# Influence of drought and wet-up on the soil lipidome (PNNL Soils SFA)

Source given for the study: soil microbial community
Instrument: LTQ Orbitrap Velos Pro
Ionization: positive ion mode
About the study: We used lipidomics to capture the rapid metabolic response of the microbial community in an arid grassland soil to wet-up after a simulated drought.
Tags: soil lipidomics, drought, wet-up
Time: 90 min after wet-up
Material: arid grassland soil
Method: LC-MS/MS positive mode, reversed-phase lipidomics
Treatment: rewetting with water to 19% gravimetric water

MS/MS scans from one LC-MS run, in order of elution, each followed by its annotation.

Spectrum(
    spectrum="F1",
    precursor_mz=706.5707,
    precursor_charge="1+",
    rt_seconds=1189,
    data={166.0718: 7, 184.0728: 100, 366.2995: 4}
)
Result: Level 3: PC O-31:0 | C39H80NO7P | [M+H]+.
Annotated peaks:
184.0728 C5H15NO4P+
366.2995 C22H40NO3+

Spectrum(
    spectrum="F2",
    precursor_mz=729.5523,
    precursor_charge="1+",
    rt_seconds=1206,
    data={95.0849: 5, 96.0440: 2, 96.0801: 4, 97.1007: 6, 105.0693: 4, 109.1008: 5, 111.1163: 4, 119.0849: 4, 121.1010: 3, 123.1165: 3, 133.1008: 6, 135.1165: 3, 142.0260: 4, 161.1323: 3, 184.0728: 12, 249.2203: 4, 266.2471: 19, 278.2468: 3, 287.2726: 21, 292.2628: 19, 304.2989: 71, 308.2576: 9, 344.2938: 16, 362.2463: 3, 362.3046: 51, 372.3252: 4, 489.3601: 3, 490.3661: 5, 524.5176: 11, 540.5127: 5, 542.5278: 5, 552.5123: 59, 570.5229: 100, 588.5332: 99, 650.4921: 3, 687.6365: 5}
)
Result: Ion formula C40H78N2O7P+; adduct and structure open. Class: Organic phosphoric acids and derivatives. Confidence 0.97.
Annotated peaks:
95.0849 C7H11+
97.1007 C7H13+
105.0693 C8H9+
109.1008 C8H13+
111.1163 C8H15+
133.1008 C10H13+
142.0260 C2H9NO4P+
184.0728 C5H15NO4P+
249.2203 C17H29O+
266.2471 C17H32NO+
287.2726 C21H35+
292.2628 C19H34NO+
304.2989 C21H38N+
308.2576 C19H34NO2+
344.2938 C23H38NO+
362.3046 C23H40NO2+
490.3661 C26H53NO5P+
524.5176 C37H66N+
540.5127 C37H66NO+ (C3H12NO6P lost)
542.5278 C37H68NO+ (C3H10NO6P lost)
552.5123 C38H66NO+ (C2H12NO6P lost)
570.5229 C38H68NO2+ (C2H10NO5P lost)
588.5332 C38H70NO3+ (C2H8NO4P lost)

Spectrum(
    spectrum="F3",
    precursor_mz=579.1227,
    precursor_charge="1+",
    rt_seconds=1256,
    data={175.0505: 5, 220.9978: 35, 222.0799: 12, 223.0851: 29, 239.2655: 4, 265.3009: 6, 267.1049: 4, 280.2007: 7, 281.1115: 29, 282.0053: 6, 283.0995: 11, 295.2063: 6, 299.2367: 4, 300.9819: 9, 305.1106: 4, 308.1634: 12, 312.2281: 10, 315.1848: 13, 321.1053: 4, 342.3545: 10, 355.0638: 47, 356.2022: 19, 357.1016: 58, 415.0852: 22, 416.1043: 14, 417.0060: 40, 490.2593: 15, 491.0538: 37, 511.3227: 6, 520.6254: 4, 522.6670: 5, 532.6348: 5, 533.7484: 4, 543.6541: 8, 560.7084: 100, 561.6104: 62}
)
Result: Not annotated.

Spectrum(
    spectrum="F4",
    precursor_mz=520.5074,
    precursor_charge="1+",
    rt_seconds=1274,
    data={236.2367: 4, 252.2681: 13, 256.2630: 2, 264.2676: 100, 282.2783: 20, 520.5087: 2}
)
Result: Ion formula C34H66NO2+; adduct and structure open. Confidence 1.00.
Annotated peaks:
236.2367 C16H30N+
252.2681 C17H34N+
264.2676 C18H34N+
282.2783 C18H36NO+
520.5087 C34H66NO2+ precursor

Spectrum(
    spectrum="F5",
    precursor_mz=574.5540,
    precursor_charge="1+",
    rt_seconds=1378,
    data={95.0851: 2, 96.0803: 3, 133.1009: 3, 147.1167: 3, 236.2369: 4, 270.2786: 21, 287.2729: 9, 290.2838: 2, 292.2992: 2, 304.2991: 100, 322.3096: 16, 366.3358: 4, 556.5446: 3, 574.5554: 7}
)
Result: Ion formula C38H72NO2+; adduct and structure open. Confidence 0.98.
Annotated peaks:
236.2369 C16H30N+
270.2786 C17H36NO+
287.2729 C21H35+
304.2991 C21H38N+
322.3096 C21H40NO+
366.3358 C23H44NO2+
574.5554 C38H72NO2+ precursor

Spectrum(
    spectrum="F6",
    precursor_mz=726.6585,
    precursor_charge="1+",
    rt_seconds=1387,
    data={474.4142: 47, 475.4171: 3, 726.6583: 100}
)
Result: Ion formula C44H88NO6+; adduct and structure open. Confidence 0.96.
Annotated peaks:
474.4142 C27H56NO5+
726.6583 C44H88NO6+ precursor

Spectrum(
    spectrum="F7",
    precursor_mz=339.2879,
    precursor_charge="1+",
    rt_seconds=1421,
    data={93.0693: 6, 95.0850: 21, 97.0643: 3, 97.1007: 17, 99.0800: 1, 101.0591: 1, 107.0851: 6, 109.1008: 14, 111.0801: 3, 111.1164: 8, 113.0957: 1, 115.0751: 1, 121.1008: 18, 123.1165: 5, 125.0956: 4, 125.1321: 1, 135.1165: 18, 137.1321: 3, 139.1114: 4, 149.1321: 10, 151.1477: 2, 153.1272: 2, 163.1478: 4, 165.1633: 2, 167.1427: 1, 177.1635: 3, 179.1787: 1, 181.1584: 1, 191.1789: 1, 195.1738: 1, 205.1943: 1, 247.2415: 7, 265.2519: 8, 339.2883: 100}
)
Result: Ion formula C21H39O3+; adduct and structure open. Possibly formed in the source. Confidence 1.00.
Annotated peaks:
93.0693 C7H9+
95.0850 C7H11+
97.0643 C6H9O+
97.1007 C7H13+
99.0800 C6H11O+
107.0851 C8H11+
109.1008 C8H13+
111.0801 C7H11O+
111.1164 C8H15+
121.1008 C9H13+
123.1165 C9H15+
125.0956 C8H13O+
125.1321 C9H17+
135.1165 C10H15+
137.1321 C10H17+
139.1114 C9H15O+
149.1321 C11H17+ (C10H22O3 lost)
151.1477 C11H19+ (C10H20O3 lost)
153.1272 C10H17O+ (C11H22O2 lost)
163.1478 C12H19+ (C9H20O3 lost)
165.1633 C12H21+ (C9H18O3 lost)
167.1427 C11H19O+ (C10H20O2 lost)
177.1635 C13H21+ (C8H18O3 lost)
191.1789 C14H23+ (C7H16O3 lost)
205.1943 C15H25+ (C6H14O3 lost)
247.2415 C18H31+ (C3H8O3 lost)
265.2519 C18H33O+ (C3H6O2 lost)
339.2883 C21H39O3+ precursor

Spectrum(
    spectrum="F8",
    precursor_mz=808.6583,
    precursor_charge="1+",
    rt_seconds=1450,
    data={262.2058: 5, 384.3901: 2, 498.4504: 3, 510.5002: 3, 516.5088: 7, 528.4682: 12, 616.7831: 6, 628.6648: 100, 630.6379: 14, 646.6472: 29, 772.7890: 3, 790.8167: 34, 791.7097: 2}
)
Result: Unassigned.
